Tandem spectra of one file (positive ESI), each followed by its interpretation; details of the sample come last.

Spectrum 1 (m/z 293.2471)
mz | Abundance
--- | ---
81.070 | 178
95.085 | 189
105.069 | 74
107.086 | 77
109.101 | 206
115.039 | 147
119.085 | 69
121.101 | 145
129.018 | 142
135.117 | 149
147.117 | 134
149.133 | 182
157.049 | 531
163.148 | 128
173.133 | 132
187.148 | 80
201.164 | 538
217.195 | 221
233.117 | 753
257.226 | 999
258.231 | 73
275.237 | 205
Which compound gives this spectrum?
Likely formula C19H32O2 ([M+H]+, ion C19H33O2+). Retention 11.6 min.
Assigned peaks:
- 275.237 = C19H31O+ (H2O lost)
- 257.226 = C19H29+ (2 H2O lost)
- 217.195 = C16H25+ (C3H8O2 lost)
- 163.148 = C12H19+
- 149.133 = C11H17+
- 147.117 = C11H15+
- 135.117 = C10H15+
- 121.101 = C9H13+
- 119.085 = C9H11+
- 109.101 = C8H13+
- 107.086 = C8H11+
- 105.069 = C8H9+
- 95.085 = C7H11+
- 81.070 = C6H9+

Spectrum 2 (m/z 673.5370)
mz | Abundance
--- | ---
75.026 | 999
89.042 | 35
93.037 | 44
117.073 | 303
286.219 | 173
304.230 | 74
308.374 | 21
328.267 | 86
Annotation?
Unassigned. Retention 11.2 min.

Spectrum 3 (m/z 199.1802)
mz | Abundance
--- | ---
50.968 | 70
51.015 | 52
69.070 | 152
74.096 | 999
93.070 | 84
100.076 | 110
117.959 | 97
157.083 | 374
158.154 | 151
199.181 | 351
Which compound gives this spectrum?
Likely formula C11H22N2O ([M+H]+, ion C11H23N2O+). Retention 12.1 min.
Assigned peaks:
- 199.181 = C11H23N2O+ (precursor)
- 158.154 = C9H20NO+ (C2H3N lost)
- 100.076 = C5H10NO+ (C6H13N lost)
- 93.070 = C7H9+
- 74.096 = C4H12N+
- 69.070 = C5H9+

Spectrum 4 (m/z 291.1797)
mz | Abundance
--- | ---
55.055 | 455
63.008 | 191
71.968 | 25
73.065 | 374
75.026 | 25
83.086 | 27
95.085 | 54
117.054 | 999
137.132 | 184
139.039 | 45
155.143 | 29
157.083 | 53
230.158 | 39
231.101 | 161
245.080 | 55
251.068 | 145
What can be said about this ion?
Likely formula C14H26O6 ([M+H]+, ion C14H27O6+). Retention 10.9 min.
Assigned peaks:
- 139.039 = C7H7O3+
- 137.132 = C10H17+
- 117.054 = C5H9O3+
- 95.085 = C7H11+
- 73.065 = C4H9O+
- 63.008 = CH3O3+
- 55.055 = C4H7+
Chance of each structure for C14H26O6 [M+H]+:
- CC(OC(=O)OC(C)(C)C)C(C)OC(=O)OC(C)(C)C (0.08)
- CC(C)COC(=O)OC(C)C(C)OC(=O)OCC(C)C (0.04)
- butan-2-yl 3-butan-2-yloxycarbonyloxybutan-2-yl carbonate, CCC(C)OC(=O)OC(C)C(C)OC(=O)OC(C)CC (0.04)
- not listed (0.84)

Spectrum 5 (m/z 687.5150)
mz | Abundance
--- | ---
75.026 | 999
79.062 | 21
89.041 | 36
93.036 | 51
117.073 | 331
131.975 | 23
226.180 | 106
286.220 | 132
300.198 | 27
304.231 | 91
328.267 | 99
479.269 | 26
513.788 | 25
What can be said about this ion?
Unassigned. Retention 12.1 min.

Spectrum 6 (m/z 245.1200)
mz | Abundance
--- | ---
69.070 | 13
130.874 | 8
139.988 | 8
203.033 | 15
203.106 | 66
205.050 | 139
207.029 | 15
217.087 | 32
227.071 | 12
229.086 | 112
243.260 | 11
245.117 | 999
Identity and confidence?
Unknown. Retention 11.1 min.

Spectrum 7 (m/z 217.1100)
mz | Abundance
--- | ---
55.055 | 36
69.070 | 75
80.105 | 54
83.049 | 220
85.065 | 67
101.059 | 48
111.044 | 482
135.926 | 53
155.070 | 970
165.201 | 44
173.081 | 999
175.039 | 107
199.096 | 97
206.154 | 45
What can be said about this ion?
Unknown. Retention 11.2 min.

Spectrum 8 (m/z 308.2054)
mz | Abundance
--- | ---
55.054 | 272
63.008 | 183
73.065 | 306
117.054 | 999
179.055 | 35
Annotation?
Likely formula C14H26O6 ([M+NH4]+, ion C14H30NO6+). Retention 10.9 min.
Assigned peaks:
- 117.054 = C5H9O3+
- 73.065 = C4H9O+
- 63.008 = CH3O3+
- 55.054 = C4H7+
Chance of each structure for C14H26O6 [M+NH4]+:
- CC(OC(=O)OC(C)(C)C)C(C)OC(=O)OC(C)(C)C (0.11)
- CC(C)(C)OC(=O)OCCCCOC(=O)OC(C)(C)C (in silico) (0.08)
- butan-2-yl 3-butan-2-yloxycarbonyloxybutan-2-yl carbonate, CCC(C)OC(=O)OC(C)C(C)OC(=O)OC(C)CC (0.04)
- not listed (0.77)

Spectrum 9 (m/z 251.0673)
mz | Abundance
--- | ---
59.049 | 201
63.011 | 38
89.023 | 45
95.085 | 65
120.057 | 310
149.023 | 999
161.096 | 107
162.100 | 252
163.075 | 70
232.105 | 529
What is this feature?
Unknown. Retention 10.9 min.

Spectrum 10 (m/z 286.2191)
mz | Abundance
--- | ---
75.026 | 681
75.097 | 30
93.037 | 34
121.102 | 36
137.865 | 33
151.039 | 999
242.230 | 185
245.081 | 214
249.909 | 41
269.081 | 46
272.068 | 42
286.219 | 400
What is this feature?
No confident match or formula. Retention 11.7 min.

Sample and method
Listed for the study as a whole: Bacteria, Fungi
Acquired on: Q Exactive Plus
Extract: 50% methanol soak
Material: wood shavings extract
Method: reverse phase LC-MS/MS, Q Exactive Plus
Title: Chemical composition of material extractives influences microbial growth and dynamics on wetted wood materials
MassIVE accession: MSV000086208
